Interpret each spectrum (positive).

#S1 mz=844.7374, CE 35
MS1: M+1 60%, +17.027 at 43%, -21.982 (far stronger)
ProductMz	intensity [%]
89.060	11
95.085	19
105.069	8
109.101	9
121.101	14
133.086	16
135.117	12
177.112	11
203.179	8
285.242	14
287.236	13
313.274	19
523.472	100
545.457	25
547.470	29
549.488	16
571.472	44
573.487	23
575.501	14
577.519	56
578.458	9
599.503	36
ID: Ion formula probably C53H98NO6+. Retention time: 714 s.
Assigned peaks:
- 599.503 = C39H67O4+
- 577.519 = C37H69O4+
- 575.501 = C37H67O4+
- 573.487 = C37H65O4+
- 571.472 = C37H63O4+
- 549.488 = C35H65O4+
- 547.470 = C35H63O4+
- 545.457 = C35H61O4+
- 523.472 = C33H63O4+
- 313.274 = C19H37O3+
- 287.236 = C20H31O+
- 285.242 = C17H33O3+
- 203.179 = C15H23+
- 135.117 = C10H15+
- 121.101 = C9H13+
- 109.101 = C8H13+
- 105.069 = C8H9+
- 95.085 = C7H11+

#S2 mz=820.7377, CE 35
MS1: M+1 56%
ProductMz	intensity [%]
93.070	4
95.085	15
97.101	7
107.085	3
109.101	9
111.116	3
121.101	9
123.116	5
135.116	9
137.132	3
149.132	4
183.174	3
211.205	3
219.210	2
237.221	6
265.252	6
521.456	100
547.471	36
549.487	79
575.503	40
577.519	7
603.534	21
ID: Level 3: TG 48:2 | C51H94O6 | [M+NH4]+. Only the total of carbons and double bonds is known. Retention time: 714 s.
Assigned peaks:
- 603.534 = C39H71O4+
- 577.519 = C37H69O4+
- 575.503 = C37H67O4+
- 549.487 = C35H65O4+
- 547.471 = C35H63O4+
- 521.456 = C33H61O4+
- 265.252 = C18H33O+
- 237.221 = C16H29O+
- 149.132 = C11H17+
- 135.116 = C10H15+
- 123.116 = C9H15+
- 121.101 = C9H13+
- 109.101 = C8H13+
- 97.101 = C7H13+
- 95.085 = C7H11+

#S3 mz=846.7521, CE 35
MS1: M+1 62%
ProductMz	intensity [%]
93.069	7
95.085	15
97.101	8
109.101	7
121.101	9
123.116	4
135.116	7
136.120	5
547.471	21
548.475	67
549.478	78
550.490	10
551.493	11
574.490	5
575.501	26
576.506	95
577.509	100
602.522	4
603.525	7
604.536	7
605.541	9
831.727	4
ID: Level 3: TG 50:3 | C53H96O6 | [M+NH4]+. Retention time: 712 s.
Assigned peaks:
- 575.501 = C37H67O4+
- 547.471 = C35H63O4+
- 135.116 = C10H15+
- 123.116 = C9H15+
- 121.101 = C9H13+
- 109.101 = C8H13+
- 97.101 = C7H13+
- 95.085 = C7H11+
- 93.069 = C7H9+

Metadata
Sample origin: Homo sapiens
Mass spectrometer: Obitrap ID-X Tribrid
Method: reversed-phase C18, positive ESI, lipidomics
Material: tibial bone
Time: 2-10 days (fresh, pre-placement)
Clinical group: deceased body donor
Decomposition stage: Fresh
Data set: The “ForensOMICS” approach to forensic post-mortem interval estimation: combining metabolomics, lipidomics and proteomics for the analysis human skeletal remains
